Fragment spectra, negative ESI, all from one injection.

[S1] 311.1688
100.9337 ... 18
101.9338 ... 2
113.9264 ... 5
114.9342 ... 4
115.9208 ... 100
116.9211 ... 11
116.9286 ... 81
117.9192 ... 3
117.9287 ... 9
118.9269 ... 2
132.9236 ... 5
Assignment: Not annotated.

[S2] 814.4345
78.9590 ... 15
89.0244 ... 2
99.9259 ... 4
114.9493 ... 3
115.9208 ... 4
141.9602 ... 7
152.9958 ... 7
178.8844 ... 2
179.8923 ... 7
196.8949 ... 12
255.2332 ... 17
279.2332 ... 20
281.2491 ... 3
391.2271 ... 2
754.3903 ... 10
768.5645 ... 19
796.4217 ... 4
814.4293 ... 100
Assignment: Unknown.

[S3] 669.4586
97.0658 ... 1 [C6H9O-]
125.0972 ... 21 [C8H13O-]
169.0869 ... 1 [C9H13O3-]
187.0977 ... 15 [C9H15O4-]
225.1135 ... 1
243.1239 ... 2 [C12H19O5-]
255.2331 ... 10 [C16H31O2-]
261.1344 ... 5 [C12H21O6-]
431.2286 ... 2 [C21H35O9-]
499.3643 ... 4 [C28H51O7-]
669.4594 ... 100 [precursor]
Assignment: Ion formula C37H65O10-; adduct and structure open.

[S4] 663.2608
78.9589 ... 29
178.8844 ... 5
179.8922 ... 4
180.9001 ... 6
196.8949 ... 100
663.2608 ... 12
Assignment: No annotation.

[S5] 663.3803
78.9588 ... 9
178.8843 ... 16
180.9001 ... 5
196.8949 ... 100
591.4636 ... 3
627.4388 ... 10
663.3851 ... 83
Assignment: No annotation.

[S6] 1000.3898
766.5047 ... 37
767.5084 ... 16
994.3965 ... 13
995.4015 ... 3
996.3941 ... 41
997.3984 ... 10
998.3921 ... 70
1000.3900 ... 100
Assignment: Unassigned.

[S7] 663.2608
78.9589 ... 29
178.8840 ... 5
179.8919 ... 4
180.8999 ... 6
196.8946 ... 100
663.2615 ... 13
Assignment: No annotation.

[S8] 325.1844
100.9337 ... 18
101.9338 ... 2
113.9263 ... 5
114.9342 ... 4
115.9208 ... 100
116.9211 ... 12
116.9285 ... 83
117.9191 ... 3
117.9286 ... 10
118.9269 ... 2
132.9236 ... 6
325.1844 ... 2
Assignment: Unknown.

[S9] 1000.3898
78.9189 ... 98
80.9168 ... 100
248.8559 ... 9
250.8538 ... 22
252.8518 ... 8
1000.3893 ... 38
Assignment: No annotation.

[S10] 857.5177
78.9589 ... 100 [O3P-]
96.9696 ... 21 [H2O4P-]
152.9959 ... 19 [C3H6O5P-]
241.0121 ... 22 [C6H10O8P-]
279.2329 ... 53 [C18H31O2-]
857.5204 ... 69 [precursor]
Assignment: Level 3: PI 18:2_18:2 | C45H79O13P | [M-H]-.

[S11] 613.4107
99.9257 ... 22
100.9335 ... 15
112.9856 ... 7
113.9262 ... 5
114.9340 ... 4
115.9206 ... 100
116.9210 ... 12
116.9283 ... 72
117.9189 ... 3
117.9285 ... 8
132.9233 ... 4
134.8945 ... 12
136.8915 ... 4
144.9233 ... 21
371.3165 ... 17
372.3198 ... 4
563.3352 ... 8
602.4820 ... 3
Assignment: Unknown.

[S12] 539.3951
165.1284 ... 10 [C11H17O-]
183.1391 ... 100 [C11H19O2-]
209.1185 ... 8 [C12H17O3-]
255.2331 ... 92 [C16H31O2-]
301.1654 ... 9 [C15H25O6-]
539.3973 ... 24 [precursor]
Assignment: Ion formula C31H55O7-; adduct and structure open. Likely class: Glycerolipids.
